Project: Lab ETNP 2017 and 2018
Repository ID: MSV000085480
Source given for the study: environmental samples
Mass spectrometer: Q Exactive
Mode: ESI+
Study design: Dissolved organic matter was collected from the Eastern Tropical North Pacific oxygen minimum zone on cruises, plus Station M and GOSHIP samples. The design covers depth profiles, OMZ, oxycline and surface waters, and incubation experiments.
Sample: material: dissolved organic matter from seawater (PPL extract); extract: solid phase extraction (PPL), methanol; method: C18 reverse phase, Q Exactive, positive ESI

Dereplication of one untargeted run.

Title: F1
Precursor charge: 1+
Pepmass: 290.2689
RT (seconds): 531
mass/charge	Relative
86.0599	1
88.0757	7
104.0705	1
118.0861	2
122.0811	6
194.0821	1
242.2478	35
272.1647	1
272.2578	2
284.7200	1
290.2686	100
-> C16H36NO3+; most likely C16H35NO3 as [M+H]+. No structure assigned. Likely class: Organonitrogen compounds. (p = 0.80).
Annotated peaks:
88.0757 = C4H10NO+
118.0861 = C5H12NO2+
122.0811 = C4H12NO3+
242.2478 = C15H32NO+ loss of CH4O2
272.2578 = C16H34NO2+ loss of H2O
290.2686 = C16H36NO3+ (precursor)
Possible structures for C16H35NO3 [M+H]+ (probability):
N,N-bis(2-hydroxyethyl)dodecan-1-amine oxide, CCCCCCCCCCCC[N+]([O-])(CCO)CCO 46%
not listed 54%

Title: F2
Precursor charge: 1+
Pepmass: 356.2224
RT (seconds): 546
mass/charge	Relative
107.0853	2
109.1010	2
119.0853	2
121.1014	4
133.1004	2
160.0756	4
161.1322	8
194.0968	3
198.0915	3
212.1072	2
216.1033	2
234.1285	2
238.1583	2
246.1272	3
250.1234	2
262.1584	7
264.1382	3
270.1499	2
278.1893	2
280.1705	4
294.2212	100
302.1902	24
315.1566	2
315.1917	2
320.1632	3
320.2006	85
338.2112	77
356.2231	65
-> The ion is C22H30NO3+. (p = 1.00).
Annotated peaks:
161.1322 = C12H17+
262.1584 = C19H20N+ loss of C3H10O3
294.2212 = C21H28N+ loss of CH2O3
302.1902 = C22H24N+ loss of 3 H2O
320.2006 = C22H26NO+ loss of 2 H2O
338.2112 = C22H28NO2+ loss of H2O
356.2231 = C22H30NO3+ (precursor)

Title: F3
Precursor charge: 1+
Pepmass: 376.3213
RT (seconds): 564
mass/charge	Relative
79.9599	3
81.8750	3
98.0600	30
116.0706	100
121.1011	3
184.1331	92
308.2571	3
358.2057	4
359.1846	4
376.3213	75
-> C24H42NO2+; most likely C24H41NO2 as [M+H]+. No structure assigned. (p = 0.74).
Annotated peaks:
98.0600 = C5H8NO+
116.0706 = C5H10NO2+
184.1331 = C10H18NO2+
376.3213 = C24H42NO2+ (precursor)

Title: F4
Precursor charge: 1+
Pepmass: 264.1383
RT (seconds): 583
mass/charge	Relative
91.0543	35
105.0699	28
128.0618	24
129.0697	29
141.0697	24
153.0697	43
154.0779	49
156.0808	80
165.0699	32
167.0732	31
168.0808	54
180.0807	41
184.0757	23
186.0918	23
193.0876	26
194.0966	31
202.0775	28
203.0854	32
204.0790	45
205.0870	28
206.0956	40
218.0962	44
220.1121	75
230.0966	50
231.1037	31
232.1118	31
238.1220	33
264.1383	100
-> Formula only (level 4): ion C18H18NO+; adduct uncertain.
Annotated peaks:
91.0543 = C7H7+
105.0699 = C8H9+
128.0618 = C10H8+•
129.0697 = C10H9+
141.0697 = C11H9+
153.0697 = C12H9+
154.0779 = C12H10+•
156.0808 = C11H10N+
165.0699 = C13H9+ loss of C5H9NO
167.0732 = C12H9N+•
168.0808 = C12H10N+ loss of C6H8O
180.0807 = C13H10N+ loss of C5H8O
184.0757 = C12H10NO+ loss of C6H8
186.0918 = C12H12NO+ loss of C6H6
194.0966 = C14H12N+ loss of C4H6O
202.0775 = C16H10+•
203.0854 = C16H11+ loss of C2H7NO
206.0956 = C15H12N+ loss of C3H6O
218.0962 = C16H12N+ loss of C2H6O
220.1121 = C16H14N+ loss of C2H4O
230.0966 = C17H12N+ loss of CH6O
231.1037 = C17H13N+•
232.1118 = C17H14N+ loss of CH4O
238.1220 = C16H16NO+ loss of C2H2
264.1383 = C18H18NO+ (precursor)

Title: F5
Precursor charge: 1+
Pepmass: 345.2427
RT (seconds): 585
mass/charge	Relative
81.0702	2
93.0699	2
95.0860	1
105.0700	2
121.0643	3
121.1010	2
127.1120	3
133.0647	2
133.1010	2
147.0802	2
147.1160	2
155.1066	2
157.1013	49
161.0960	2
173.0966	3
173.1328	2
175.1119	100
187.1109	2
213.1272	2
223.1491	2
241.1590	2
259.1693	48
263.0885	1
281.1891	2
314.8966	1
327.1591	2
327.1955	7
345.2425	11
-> The ion is C22H33O3+. (p = 0.98).
Annotated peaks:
157.1013 = C12H13+
175.1119 = C12H15O+
259.1693 = C17H23O2+ loss of C5H10O
345.2425 = C22H33O3+ (precursor)

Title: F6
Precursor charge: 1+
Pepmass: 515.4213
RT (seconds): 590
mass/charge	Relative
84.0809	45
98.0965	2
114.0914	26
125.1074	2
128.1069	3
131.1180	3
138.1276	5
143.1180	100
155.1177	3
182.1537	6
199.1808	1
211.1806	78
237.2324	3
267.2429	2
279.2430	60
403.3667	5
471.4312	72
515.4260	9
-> C32H55N2O3+; most likely C32H54N2O3 as [M+H]+. No structure assigned. (p = 0.87).
Annotated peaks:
84.0809 = C5H10N+
114.0914 = C6H12NO+
138.1276 = C9H16N+
143.1180 = C7H15N2O+
182.1537 = C11H20NO+
211.1806 = C12H23N2O+
279.2430 = C17H31N2O+
403.3667 = C26H47N2O+
471.4312 = C31H55N2O+ loss of CO2
515.4260 = C32H55N2O3+ (precursor)

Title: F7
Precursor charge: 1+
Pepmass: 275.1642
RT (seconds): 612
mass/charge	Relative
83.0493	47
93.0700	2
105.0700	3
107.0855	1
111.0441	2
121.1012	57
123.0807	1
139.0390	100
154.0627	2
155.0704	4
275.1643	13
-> The ion is C17H23O3+. (p = 0.99).
Annotated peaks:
83.0493 = C5H7O+
121.1012 = C9H13+
139.0390 = C7H7O3+
275.1643 = C17H23O3+ (precursor)

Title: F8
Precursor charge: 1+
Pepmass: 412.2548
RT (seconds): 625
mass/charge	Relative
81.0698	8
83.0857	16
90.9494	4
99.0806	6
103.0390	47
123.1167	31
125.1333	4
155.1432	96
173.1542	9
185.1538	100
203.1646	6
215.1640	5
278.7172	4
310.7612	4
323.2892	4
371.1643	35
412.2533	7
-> C18H38NO9+; most likely C18H34O9 as [M+NH4]+. No structure assigned. (p = 0.95).
Annotated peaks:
81.0698 = C6H9+
83.0857 = C6H11+
99.0806 = C6H11O+
103.0390 = C4H7O3+
123.1167 = C9H15+
155.1432 = C10H19O+
173.1542 = C10H21O2+
185.1538 = C11H21O2+
203.1646 = C11H23O3+
215.1640 = C12H23O3+
412.2533 = C18H38NO9+ (precursor)

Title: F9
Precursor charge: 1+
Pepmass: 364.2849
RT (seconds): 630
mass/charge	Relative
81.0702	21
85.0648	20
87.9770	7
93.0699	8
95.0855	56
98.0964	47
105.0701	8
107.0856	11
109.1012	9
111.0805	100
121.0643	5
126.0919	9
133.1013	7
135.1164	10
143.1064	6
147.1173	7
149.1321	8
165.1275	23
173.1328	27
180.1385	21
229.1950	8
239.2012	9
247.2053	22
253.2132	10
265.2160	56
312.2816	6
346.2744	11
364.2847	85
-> The ion is C22H38NO3+. (p = 0.99).
Annotated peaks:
81.0702 = C6H9+
85.0648 = C5H9O+
93.0699 = C7H9+
95.0855 = C7H11+
98.0964 = C6H12N+
105.0701 = C8H9+
107.0856 = C8H11+
109.1012 = C8H13+
111.0805 = C7H11O+
121.0643 = C8H9O+
126.0919 = C7H12NO+
133.1013 = C10H13+
135.1164 = C10H15+
143.1064 = C8H15O2+
147.1173 = C11H15+
149.1321 = C11H17+
165.1275 = C11H17O+
173.1328 = C13H17+
180.1385 = C11H18NO+
229.1950 = C17H25+
239.2012 = C15H27O2+
247.2053 = C17H27O+
265.2160 = C17H29O2+ loss of C5H9NO
346.2744 = C22H36NO2+ loss of H2O
364.2847 = C22H38NO3+ (precursor)

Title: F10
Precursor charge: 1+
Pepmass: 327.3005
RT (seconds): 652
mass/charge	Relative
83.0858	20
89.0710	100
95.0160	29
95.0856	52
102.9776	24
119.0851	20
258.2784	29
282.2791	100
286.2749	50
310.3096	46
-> The ion is C19H39N2O2+. Likely class: Carboxylic acids and derivatives. (p = 0.99).
Annotated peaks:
83.0858 = C6H11+
89.0710 = C3H9N2O+
95.0856 = C7H11+
119.0851 = C9H11+
258.2784 = C16H36NO+ loss of C3H3NO
282.2791 = C18H36NO+ loss of CH3NO
286.2749 = C17H36NO2+ loss of C2H3N

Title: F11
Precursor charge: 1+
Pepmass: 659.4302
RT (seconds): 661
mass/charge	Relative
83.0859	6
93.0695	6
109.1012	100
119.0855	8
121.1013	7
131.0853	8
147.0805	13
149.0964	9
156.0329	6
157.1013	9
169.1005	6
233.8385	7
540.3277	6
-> C42H58O6, seen as [M+H]+; assigned to Fucoxanthin, CC(=O)OC1CC(C)(C)C(=C=CC(C)=CC=CC(C)=CC=CC=C(C)C=CC=C(C)C(=O)CC23OC2(C)CC(O)CC3(C)C)C(C)(O)C1. (p = 0.90).
Annotated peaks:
83.0859 = C6H11+
93.0695 = C7H9+
109.1012 = C8H13+
119.0855 = C9H11+
121.1013 = C9H13+
131.0853 = C10H11+
147.0805 = C10H11O+
149.0964 = C10H13O+
157.1013 = C12H13+
169.1005 = C13H13+
Possible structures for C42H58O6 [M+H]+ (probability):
Fucoxanthin, CC(=O)OC1CC(C)(C)C(=C=CC(C)=CC=CC(C)=CC=CC=C(C)C=CC=C(C)C(=O)CC23OC2(C)CC(O)CC3(C)C)C(C)(O)C1 90%
CC(=O)OC1CC(O)C(=C=C(C)C(C)=CC=CC(C)=CC=CC=C(C)C=CC=C(C)C(=O)CC23OC2(C)CC(O)CC3(C)C)C(C)(C)C1 3%
not listed 7%

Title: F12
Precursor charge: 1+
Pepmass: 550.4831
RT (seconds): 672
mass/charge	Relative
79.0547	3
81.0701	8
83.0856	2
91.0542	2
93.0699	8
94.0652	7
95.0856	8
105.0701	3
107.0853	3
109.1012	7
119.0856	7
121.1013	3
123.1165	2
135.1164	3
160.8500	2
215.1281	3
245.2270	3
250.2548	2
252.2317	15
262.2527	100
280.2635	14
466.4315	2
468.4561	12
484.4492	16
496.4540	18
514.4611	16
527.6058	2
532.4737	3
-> The ion is C34H64NO4+. (p = 1.00).
Annotated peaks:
81.0701 = C6H9+
93.0699 = C7H9+
94.0652 = C6H8N+
95.0856 = C7H11+
109.1012 = C8H13+
119.0856 = C9H11+
252.2317 = C16H30NO+
262.2527 = C18H32N+
280.2635 = C18H34NO+
468.4561 = C33H58N+ loss of CH6O4
514.4611 = C34H60NO2+ loss of 2 H2O

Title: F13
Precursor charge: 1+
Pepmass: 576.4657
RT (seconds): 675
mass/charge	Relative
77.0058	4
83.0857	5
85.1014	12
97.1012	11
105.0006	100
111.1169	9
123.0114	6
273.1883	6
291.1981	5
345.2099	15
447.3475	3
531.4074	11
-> C32H66NO5S+; most likely C32H62O5S as [M+NH4]+. No structure assigned. (p = 0.95).
Annotated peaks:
83.0857 = C6H11+
85.1014 = C6H13+
97.1012 = C7H13+
105.0006 = C3H5O2S+
111.1169 = C8H15+
123.0114 = C3H7O3S+
273.1883 = C15H29O2S+
531.4074 = C30H59O5S+ loss of C2H7N

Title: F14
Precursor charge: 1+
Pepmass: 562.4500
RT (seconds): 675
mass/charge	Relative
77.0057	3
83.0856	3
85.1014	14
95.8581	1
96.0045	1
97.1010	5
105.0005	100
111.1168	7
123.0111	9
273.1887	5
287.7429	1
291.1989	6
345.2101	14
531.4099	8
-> Ion formula probably C31H64NO5S+. Likely class: Carboxylic acids and derivatives. (p = 0.84).
Annotated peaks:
85.1014 = C6H13+
97.1010 = C7H13+
105.0005 = C3H5O2S+
111.1168 = C8H15+
123.0111 = C3H7O3S+
273.1887 = C15H29O2S+
291.1989 = C15H31O3S+
531.4099 = C30H59O5S+ loss of CH5N

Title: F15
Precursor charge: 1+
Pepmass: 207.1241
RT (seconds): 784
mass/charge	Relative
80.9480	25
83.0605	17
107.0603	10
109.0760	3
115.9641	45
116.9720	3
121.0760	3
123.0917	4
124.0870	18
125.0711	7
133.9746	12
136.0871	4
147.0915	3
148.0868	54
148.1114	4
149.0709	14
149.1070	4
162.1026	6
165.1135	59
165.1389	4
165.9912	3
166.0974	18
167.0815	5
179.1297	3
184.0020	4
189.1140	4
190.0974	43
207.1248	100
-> The ion is C10H15N4O+. (p = 0.95).
Annotated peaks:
83.0605 = C4H7N2+
107.0603 = C6H7N2+
109.0760 = C6H9N2+ loss of C4H6N2O
121.0760 = C7H9N2+ loss of C3H6N2O
123.0917 = C7H11N2+ loss of C3H4N2O
124.0870 = C6H10N3+ loss of C4H5NO
125.0711 = C6H9N2O+ loss of C4H6N2
136.0871 = C7H10N3+ loss of C3H5NO
147.0915 = C9H11N2+ loss of CH4N2O
148.0868 = C8H10N3+ loss of C2H5NO
149.0709 = C8H9N2O+ loss of C2H6N2
149.1070 = C9H13N2+ loss of CH2N2O
162.1026 = C9H12N3+ loss of CH3NO
165.1135 = C8H13N4+ loss of C2H2O
166.0974 = C8H12N3O+ loss of C2H3N
179.1297 = C9H15N4+ loss of CO
189.1140 = C10H13N4+ loss of H2O
190.0974 = C10H12N3O+ loss of NH3
207.1248 = C10H15N4O+ (precursor)
